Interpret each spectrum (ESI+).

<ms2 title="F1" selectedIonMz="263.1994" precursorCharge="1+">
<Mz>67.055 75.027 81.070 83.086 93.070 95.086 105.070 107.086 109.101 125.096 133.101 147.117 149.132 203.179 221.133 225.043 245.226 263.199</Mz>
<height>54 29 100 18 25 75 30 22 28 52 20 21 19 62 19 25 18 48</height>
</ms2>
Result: Ion formula C17H27O2+; adduct and structure open. Retention 9.4 min.
Peak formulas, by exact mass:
- 67.055 = C5H7+
- 81.070 = C6H9+
- 83.086 = C6H11+
- 93.070 = C7H9+
- 95.086 = C7H11+
- 105.070 = C8H9+
- 107.086 = C8H11+
- 109.101 = C8H13+
- 125.096 = C8H13O+
- 133.101 = C10H13+
- 147.117 = C11H15+
- 149.132 = C11H17+
- 203.179 = C15H23+ (loss of C2H4O2)
- 263.199 = precursor

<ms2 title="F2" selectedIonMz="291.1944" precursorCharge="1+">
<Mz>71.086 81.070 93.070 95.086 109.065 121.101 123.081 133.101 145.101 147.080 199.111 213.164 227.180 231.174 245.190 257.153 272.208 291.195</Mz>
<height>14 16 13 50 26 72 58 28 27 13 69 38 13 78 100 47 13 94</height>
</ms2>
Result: Ion formula C18H27O3+; adduct and structure open. Retention 9.2 min.
Peak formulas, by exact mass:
- 71.086 = C5H11+
- 81.070 = C6H9+
- 93.070 = C7H9+
- 95.086 = C7H11+
- 109.065 = C7H9O+
- 121.101 = C9H13+
- 123.081 = C8H11O+
- 133.101 = C10H13+
- 145.101 = C11H13+
- 147.080 = C10H11O+
- 213.164 = C16H21+ (loss of C2H6O3)
- 227.180 = C17H23+ (loss of CH2O2 + H2O)
- 231.174 = C16H23O+ (loss of C2H4O2)
- 245.190 = C17H25O+ (loss of CH2O2)
- 257.153 = C17H21O2+ (loss of CH6O)
- 291.195 = precursor

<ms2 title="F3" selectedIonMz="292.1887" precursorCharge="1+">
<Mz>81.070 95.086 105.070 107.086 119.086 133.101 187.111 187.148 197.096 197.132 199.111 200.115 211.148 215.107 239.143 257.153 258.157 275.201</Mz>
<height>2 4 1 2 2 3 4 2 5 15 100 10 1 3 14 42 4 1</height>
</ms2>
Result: C17H26NO3+; most likely C17H22O3 as [M+NH4]+. No structure assigned. Retention 9.1 min.
Peak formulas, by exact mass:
- 187.111 = C13H15O+
- 197.096 = C14H13O+ (loss of C3H13NO2)
- 197.132 = C15H17+ (loss of C2H9NO3)
- 199.111 = C14H15O+ (loss of C3H11NO2)
- 239.143 = C17H19O+ (loss of 2 H2O + NH3)
- 257.153 = C17H21O2+ (loss of H2O + NH3)

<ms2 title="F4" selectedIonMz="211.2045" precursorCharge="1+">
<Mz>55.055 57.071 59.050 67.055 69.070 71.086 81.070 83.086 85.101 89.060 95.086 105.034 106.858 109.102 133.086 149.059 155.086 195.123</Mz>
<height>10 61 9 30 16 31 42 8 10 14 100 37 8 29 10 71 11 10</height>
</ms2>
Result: Ion formula C14H27O+; adduct and structure open. Class: Fatty Acyls. Retention 10.3 min.
Chance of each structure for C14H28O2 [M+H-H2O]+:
- 23% Myristic acid, CCCCCCCCCCCCCC(=O)O
- 10% 1-hydroxytetradecan-4-one, CCCCCCCCCCC(=O)CCCO
- 9% Ethyl dodecanoate, CCCCCCCCCCCC(=O)OCC
- 7% 2-hydroxytetradecan-5-one, CCCCCCCCCC(=O)CCC(C)O
- 51% none of these
Peak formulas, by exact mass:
- 55.055 = C4H7+
- 57.071 = C4H9+
- 59.050 = C3H7O+
- 67.055 = C5H7+
- 69.070 = C5H9+
- 71.086 = C5H11+
- 81.070 = C6H9+
- 83.086 = C6H11+
- 85.101 = C6H13+
- 95.086 = C7H11+
- 109.102 = C8H13+

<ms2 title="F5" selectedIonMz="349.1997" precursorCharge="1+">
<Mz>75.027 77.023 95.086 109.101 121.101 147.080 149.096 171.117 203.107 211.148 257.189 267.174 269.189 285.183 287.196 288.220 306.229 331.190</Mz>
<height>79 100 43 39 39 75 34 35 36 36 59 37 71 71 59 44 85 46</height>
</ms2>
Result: C20H29O5+; most likely C20H28O5 as [M+H]+. No structure assigned. Retention 9.1 min.
Peak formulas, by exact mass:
- 77.023 = C2H5O3+
- 95.086 = C7H11+
- 109.101 = C8H13+
- 121.101 = C9H13+
- 147.080 = C10H11O+
- 149.096 = C10H13O+
- 171.117 = C13H15+
- 203.107 = C13H15O2+
- 211.148 = C16H19+
- 257.189 = C18H25O+ (loss of C2H4O4)
- 267.174 = C19H23O+ (loss of CH6O4)
- 269.189 = C19H25O+ (loss of CH4O4)
- 285.183 = C19H25O2+ (loss of CH2O2 + H2O)
- 331.190 = C20H27O4+ (loss of H2O)

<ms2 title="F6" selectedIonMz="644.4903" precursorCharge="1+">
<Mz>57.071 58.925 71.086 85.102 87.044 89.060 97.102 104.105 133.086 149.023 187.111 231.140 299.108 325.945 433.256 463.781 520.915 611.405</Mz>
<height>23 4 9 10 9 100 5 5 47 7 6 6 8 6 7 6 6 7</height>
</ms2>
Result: C32H70NO11+; most likely C32H66O11 as [M+NH4]+. No structure assigned. Class: Organooxygen compounds. Retention 9.9 min.
Chance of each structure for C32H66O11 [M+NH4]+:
- 53% CCCCCCCCCCCCOCCOCCOCCOCCOCCOCCOCCOCCOCCOCCO
- 47% none of these
Peak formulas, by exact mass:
- 57.071 = C4H9+
- 71.086 = C5H11+
- 85.102 = C6H13+
- 87.044 = C4H7O2+
- 89.060 = C4H9O2+
- 97.102 = C7H13+
- 133.086 = C6H13O3+
- 149.023 = C8H5O3+
- 187.111 = C13H15O+

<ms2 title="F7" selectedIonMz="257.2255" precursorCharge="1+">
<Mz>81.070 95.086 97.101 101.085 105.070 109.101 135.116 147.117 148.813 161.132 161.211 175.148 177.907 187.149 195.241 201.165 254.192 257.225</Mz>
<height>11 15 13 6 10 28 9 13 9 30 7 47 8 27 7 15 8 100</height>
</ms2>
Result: Ion formula C19H29+; adduct and structure open. Retention 11.5 min.
Peak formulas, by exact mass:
- 81.070 = C6H9+
- 95.086 = C7H11+
- 97.101 = C7H13+
- 105.070 = C8H9+
- 109.101 = C8H13+
- 135.116 = C10H15+
- 147.117 = C11H15+
- 161.132 = C12H17+ (loss of C7H12)
- 175.148 = C13H19+ (loss of C6H10)
- 187.149 = C14H19+ (loss of C5H10)
- 201.165 = C15H21+ (loss of C4H8)
- 257.225 = precursor

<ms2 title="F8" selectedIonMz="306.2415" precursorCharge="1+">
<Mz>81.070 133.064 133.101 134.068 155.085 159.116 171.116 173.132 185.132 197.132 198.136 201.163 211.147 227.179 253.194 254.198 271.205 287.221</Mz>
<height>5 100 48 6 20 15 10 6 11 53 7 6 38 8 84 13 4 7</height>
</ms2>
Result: C19H32NO2+; most likely C19H28O2 as [M+NH4]+. No structure assigned. Retention 9.7 min.
Peak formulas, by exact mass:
- 81.070 = C6H9+
- 133.064 = C9H9O+
- 133.101 = C10H13+
- 155.085 = C12H11+
- 159.116 = C12H15+
- 173.132 = C13H17+
- 201.163 = C15H21+
- 211.147 = C16H19+ (loss of C3H13NO2)
- 227.179 = C17H23+ (loss of C2H9NO2)
- 253.194 = C19H25+ (loss of 2 H2O + NH3)
- 271.205 = C19H27O+ (loss of H2O + NH3)

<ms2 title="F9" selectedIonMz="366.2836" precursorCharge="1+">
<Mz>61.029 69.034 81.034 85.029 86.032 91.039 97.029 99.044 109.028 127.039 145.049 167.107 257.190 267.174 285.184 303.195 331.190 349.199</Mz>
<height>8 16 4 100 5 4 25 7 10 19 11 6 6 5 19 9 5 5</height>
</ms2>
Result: C18H40NO6+; most likely C18H36O6 as [M+NH4]+. No structure assigned. Retention 8.9 min.
Chance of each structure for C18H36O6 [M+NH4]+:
- 25% Lauryl glucoside, CCCCCCCCCCCCOC1OC(CO)C(O)C(O)C1O
- 75% none of these
Peak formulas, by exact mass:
- 61.029 = C2H5O2+
- 69.034 = C4H5O+
- 81.034 = C5H5O+
- 85.029 = C4H5O2+
- 91.039 = C3H7O3+
- 97.029 = C5H5O2+
- 99.044 = C5H7O2+
- 109.028 = C6H5O2+
- 127.039 = C6H7O3+
- 145.049 = C6H9O4+
- 167.107 = C10H15O2+

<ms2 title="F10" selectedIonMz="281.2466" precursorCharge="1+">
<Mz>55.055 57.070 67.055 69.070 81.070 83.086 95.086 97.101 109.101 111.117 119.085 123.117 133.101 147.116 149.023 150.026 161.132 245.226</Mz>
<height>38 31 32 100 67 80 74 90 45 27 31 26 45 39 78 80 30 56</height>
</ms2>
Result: Ion formula C18H33O2+; adduct and structure open. Class: Fatty Acyls. Retention 10.8 min.
Peak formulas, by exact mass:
- 55.055 = C4H7+
- 57.070 = C4H9+
- 67.055 = C5H7+
- 69.070 = C5H9+
- 81.070 = C6H9+
- 83.086 = C6H11+
- 95.086 = C7H11+
- 97.101 = C7H13+
- 109.101 = C8H13+
- 111.117 = C8H15+
- 119.085 = C9H11+
- 123.117 = C9H15+
- 133.101 = C10H13+
- 147.116 = C11H15+
- 245.226 = C18H29+ (loss of 2 H2O)

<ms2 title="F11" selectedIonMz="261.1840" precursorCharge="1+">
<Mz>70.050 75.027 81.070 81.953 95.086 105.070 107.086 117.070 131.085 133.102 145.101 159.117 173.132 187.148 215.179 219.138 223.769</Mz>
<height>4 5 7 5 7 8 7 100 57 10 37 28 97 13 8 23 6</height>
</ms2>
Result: C17H25O2+; most likely C17H24O2 as [M+H]+. No structure assigned. Retention 9.8 min.
Peak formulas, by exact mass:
- 81.070 = C6H9+
- 95.086 = C7H11+
- 105.070 = C8H9+
- 107.086 = C8H11+
- 117.070 = C9H9+
- 131.085 = C10H11+
- 133.102 = C10H13+
- 145.101 = C11H13+
- 159.117 = C12H15+
- 173.132 = C13H17+ (loss of C4H8O2)
- 187.148 = C14H19+ (loss of C3H6O2)
- 215.179 = C16H23+ (loss of CH2O2)
- 219.138 = C14H19O2+ (loss of C3H6)

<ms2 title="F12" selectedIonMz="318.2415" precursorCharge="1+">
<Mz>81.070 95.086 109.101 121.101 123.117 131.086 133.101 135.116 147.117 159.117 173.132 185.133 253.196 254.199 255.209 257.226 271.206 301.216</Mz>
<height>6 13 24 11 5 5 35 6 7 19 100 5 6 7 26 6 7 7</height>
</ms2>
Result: Ion formula C20H32NO2+; adduct and structure open. Class: Prenol lipids. Retention 10.6 min.
Peak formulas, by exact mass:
- 81.070 = C6H9+
- 95.086 = C7H11+
- 109.101 = C8H13+
- 121.101 = C9H13+
- 123.117 = C9H15+
- 131.086 = C10H11+
- 133.101 = C10H13+
- 135.116 = C10H15+
- 147.117 = C11H15+
- 159.117 = C12H15+
- 173.132 = C13H17+
- 185.133 = C14H17+
- 253.196 = C19H25+ (loss of CH7NO2)
- 255.209 = C19H27+ (loss of CH5NO2)
- 257.226 = C19H29+ (loss of CH3NO2)
- 271.206 = C19H27O+ (loss of CH5NO)
- 301.216 = C20H29O2+ (loss of NH3)

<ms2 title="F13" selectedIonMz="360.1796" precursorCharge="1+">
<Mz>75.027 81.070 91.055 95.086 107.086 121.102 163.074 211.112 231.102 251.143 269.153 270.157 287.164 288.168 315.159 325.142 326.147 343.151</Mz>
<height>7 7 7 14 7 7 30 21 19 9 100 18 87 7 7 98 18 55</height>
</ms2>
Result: C20H26NO5+; most likely C20H22O5 as [M+NH4]+. No structure assigned. Retention 8.9 min.
Peak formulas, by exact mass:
- 81.070 = C6H9+
- 91.055 = C7H7+
- 95.086 = C7H11+
- 107.086 = C8H11+
- 121.102 = C9H13+
- 163.074 = C10H11O2+
- 211.112 = C15H15O+
- 231.102 = C14H15O3+
- 251.143 = C18H19O+
- 269.153 = C18H21O2+ (loss of C2H5NO3)
- 287.164 = C18H23O3+ (loss of C2H3NO2)
- 315.159 = C19H23O4+ (loss of CH3NO)
- 325.142 = C20H21O4+ (loss of H2O + NH3)

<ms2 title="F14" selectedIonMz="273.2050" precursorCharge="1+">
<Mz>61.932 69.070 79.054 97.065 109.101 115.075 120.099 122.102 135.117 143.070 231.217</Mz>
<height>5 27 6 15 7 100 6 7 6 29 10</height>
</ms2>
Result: C15H29O4+; most likely C15H28O4 as [M+H]+. No structure assigned. Class: Fatty Acyls. Retention 10.2 min.
Peak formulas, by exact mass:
- 69.070 = C5H9+
- 79.054 = C6H7+
- 97.065 = C6H9O+
- 109.101 = C8H13+
- 115.075 = C6H11O2+
- 135.117 = C10H15+
- 143.070 = C7H11O3+

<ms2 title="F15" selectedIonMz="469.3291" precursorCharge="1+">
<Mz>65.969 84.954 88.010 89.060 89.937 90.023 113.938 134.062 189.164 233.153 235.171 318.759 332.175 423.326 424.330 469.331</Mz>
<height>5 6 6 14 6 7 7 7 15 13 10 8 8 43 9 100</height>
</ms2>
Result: Ion formula C30H45O4+; adduct and structure open. Retention 10.3 min.
Peak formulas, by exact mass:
- 189.164 = C14H21+
- 233.153 = C15H21O2+
- 423.326 = C29H43O2+ (loss of CH2O2)
- 469.331 = precursor

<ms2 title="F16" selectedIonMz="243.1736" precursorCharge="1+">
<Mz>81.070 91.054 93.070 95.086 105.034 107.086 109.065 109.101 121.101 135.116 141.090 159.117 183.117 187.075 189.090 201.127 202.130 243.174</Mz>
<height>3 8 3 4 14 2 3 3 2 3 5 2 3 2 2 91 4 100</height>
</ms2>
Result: Ion formula C17H23O+; adduct and structure open. Retention 9.1 min.
Peak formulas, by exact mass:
- 91.054 = C7H7+
- 105.034 = C7H5O+
- 201.127 = C14H17O+ (loss of C3H6)
- 243.174 = precursor

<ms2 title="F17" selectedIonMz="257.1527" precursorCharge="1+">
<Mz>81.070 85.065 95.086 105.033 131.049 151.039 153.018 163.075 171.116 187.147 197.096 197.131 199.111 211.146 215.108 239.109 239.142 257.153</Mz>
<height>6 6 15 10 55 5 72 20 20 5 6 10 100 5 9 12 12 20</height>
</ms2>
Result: Ion formula C17H21O2+; adduct and structure open. Retention 9.1 min.
Peak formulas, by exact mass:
- 81.070 = C6H9+
- 85.065 = C5H9O+
- 95.086 = C7H11+
- 105.033 = C7H5O+
- 131.049 = C9H7O+
- 163.075 = C10H11O2+ (loss of C7H10)
- 171.116 = C13H15+ (loss of C4H6O2)
- 187.147 = C14H19+ (loss of C3H2O2)
- 197.096 = C14H13O+ (loss of C3H8O)
- 199.111 = C14H15O+ (loss of C3H6O)
- 215.108 = C14H15O2+ (loss of C3H6)
- 239.142 = C17H19O+ (loss of H2O)
- 257.153 = precursor

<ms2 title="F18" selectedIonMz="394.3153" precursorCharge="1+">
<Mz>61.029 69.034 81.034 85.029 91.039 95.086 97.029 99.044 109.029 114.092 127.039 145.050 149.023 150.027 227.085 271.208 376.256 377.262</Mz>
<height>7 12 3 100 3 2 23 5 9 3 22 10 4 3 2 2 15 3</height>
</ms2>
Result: C20H44NO6+; most likely C20H40O6 as [M+NH4]+. No structure assigned. Retention 9.4 min.
Chance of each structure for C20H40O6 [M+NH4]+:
- 44% 2-(hydroxymethyl)-6-tetradecoxyoxane-3,4,5-triol, CCCCCCCCCCCCCCOC1OC(CO)C(O)C(O)C1O
- 9% 6-(hydroxymethyl)-3-tetradecoxyoxane-2,4,5-triol, CCCCCCCCCCCCCCOC1C(O)OC(CO)C(O)C1O
- 6% 2-[(1R)-1,2-dihydroxyethyl]-5-tetradecoxyoxolane-3,4-diol, CCCCCCCCCCCCCCOC1OC(C(O)CO)C(O)C1O
- 6% 6-(hydroxymethyl)-4-tetradecoxyoxane-2,3,5-triol, CCCCCCCCCCCCCCOC1C(O)C(O)OC(CO)C1O
- 5% 2-(hydroxymethyl)-2-tetradecoxyoxane-3,4,5-triol, CCCCCCCCCCCCCCOC1(CO)OCC(O)C(O)C1O
- 30% none of these
Peak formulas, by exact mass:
- 61.029 = C2H5O2+
- 69.034 = C4H5O+
- 85.029 = C4H5O2+
- 97.029 = C5H5O2+
- 99.044 = C5H7O2+
- 109.029 = C6H5O2+
- 127.039 = C6H7O3+
- 145.050 = C6H9O4+

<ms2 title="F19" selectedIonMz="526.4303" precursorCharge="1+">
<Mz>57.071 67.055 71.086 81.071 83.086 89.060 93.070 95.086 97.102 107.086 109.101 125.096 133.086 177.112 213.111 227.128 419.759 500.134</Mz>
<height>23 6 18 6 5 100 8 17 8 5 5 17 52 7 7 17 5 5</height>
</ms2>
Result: C27H60NO8+; most likely C27H56O8 as [M+NH4]+. No structure assigned. Class: Organooxygen compounds. Retention 10.3 min.
Chance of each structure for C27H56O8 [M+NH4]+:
- 30% CCCCCCCCCCCCCOCCOCCOCCOCCOCCOCCOCCO
- 6% CC(C)CCCCCCCCCCOCCOCCOCCOCCOCCOCCOCCO
- 64% none of these
Peak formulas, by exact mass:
- 57.071 = C4H9+
- 67.055 = C5H7+
- 71.086 = C5H11+
- 81.071 = C6H9+
- 83.086 = C6H11+
- 93.070 = C7H9+
- 95.086 = C7H11+
- 97.102 = C7H13+
- 107.086 = C8H11+
- 109.101 = C8H13+
- 125.096 = C8H13O+
- 213.111 = C11H17O4+
- 227.128 = C12H19O4+

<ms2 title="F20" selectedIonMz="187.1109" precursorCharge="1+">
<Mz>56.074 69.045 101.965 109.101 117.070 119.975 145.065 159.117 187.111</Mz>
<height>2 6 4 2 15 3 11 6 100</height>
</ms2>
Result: Ion formula C13H15O+; adduct and structure open. Possibly formed in the source. Retention 9.7 min.
Peak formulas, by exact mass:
- 117.070 = C9H9+ (loss of C4H6O)
- 145.065 = C10H9O+ (loss of C3H6)
- 159.117 = C12H15+ (loss of CO)
- 187.111 = precursor

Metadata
Listed for the study as a whole: Bacteria, Fungi
Instrument: Q Exactive Plus
Preparation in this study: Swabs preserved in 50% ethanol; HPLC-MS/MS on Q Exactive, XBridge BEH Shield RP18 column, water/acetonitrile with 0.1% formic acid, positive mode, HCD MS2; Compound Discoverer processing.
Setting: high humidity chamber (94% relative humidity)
Material: building material coupon swab
Study: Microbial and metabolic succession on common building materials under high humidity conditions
Keywords: metabolomics, built environment
